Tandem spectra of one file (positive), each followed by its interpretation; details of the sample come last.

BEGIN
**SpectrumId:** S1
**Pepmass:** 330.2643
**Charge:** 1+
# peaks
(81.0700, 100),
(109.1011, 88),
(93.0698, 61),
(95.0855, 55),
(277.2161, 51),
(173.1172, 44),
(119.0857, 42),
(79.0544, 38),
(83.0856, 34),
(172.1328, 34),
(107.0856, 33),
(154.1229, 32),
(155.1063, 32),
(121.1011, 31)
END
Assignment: The ion is C18H36NO4+. (p = 1.00). Elutes at 5.2 min.
Annotated peaks: 277.2161 C18H29O2+ (loss of 2 H2O + NH3) | 173.1172 C9H17O3+ | 172.1328 C9H18NO2+ | 155.1063 C9H15O2+ | 154.1229 C9H16NO+ | 121.1011 C9H13+ | 119.0857 C9H11+ | 109.1011 C8H13+ | 107.0856 C8H11+ | 95.0855 C7H11+ | 93.0698 C7H9+ | 83.0856 C6H11+ | 81.0700 C6H9+ | 79.0544 C6H7+

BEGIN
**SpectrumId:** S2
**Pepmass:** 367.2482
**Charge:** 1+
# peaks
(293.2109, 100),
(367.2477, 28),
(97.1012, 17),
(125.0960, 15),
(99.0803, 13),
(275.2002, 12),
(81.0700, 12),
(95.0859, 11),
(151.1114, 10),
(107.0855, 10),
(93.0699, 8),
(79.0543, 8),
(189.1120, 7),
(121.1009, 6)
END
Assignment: Ion formula probably C21H35O5+. (p = 0.85). Elutes at 5.3 min.
Annotated peaks: 367.2477 precursor | 293.2109 C18H29O3+ (loss of C3H6O2) | 275.2002 C18H27O2+ (loss of C3H8O3) | 189.1120 C9H17O4+ | 151.1114 C10H15O+ | 125.0960 C8H13O+ | 121.1009 C9H13+ | 107.0855 C8H11+ | 99.0803 C6H11O+ | 97.1012 C7H13+ | 95.0859 C7H11+ | 93.0699 C7H9+ | 81.0700 C6H9+ | 79.0543 C6H7+

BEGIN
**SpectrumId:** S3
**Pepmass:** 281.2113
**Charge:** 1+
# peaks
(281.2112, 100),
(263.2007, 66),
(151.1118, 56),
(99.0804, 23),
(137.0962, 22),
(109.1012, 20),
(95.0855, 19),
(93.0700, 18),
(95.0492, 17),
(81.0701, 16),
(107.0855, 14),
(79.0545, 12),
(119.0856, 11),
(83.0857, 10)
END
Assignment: Level 3: related to FA 18:2;O, with -CH4 (-16.0313 Da). So [M+H]+ of C17H28O3. The scaffold is a hypothesis. Elutes at 5.3 min.
Annotated peaks: 281.2112 precursor | 263.2007 C17H27O2+ (loss of H2O) | 151.1118 C10H15O+ | 137.0962 C9H13O+ | 119.0856 C9H11+ | 109.1012 C8H13+ | 107.0855 C8H11+ | 99.0804 C6H11O+ | 95.0855 C7H11+ | 95.0492 C6H7O+ | 93.0700 C7H9+ | 83.0857 C6H11+ | 81.0701 C6H9+ | 79.0545 C6H7+

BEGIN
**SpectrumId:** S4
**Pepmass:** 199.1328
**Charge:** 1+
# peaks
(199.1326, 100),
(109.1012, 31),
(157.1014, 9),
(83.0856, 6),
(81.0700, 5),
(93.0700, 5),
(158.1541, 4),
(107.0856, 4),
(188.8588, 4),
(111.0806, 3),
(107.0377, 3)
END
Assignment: The ion is C11H19O3+. (p = 1.00). Elutes at 5.3 min.
Annotated peaks: 199.1326 precursor | 111.0806 C7H11O+ (loss of C4H8O2) | 109.1012 C8H13+ (loss of C3H6O3) | 107.0856 C8H11+ (loss of C3H8O3) | 93.0700 C7H9+ | 83.0856 C6H11+ | 81.0700 C6H9+

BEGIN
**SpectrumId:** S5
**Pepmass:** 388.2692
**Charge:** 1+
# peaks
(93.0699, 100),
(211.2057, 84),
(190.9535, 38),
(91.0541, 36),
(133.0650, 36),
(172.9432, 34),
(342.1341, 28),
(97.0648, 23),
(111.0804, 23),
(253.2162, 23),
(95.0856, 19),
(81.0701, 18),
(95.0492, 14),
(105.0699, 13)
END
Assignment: The ion is C20H38NO6+. (p = 0.93). Elutes at 5.3 min.
Annotated peaks: 253.2162 C16H29O2+ | 211.2057 C14H27O+ | 133.0650 C9H9O+ | 111.0804 C7H11O+ | 105.0699 C8H9+ | 97.0648 C6H9O+ | 95.0856 C7H11+ | 95.0492 C6H7O+ | 93.0699 C7H9+ | 91.0541 C7H7+ | 81.0701 C6H9+

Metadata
Organism listed for the study: Homo sapiens
Mass spectrometer: Q Exactive
Study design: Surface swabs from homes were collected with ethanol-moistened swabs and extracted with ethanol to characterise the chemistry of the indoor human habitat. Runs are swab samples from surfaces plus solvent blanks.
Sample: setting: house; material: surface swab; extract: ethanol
Study: Homechem LCMS data
Tags: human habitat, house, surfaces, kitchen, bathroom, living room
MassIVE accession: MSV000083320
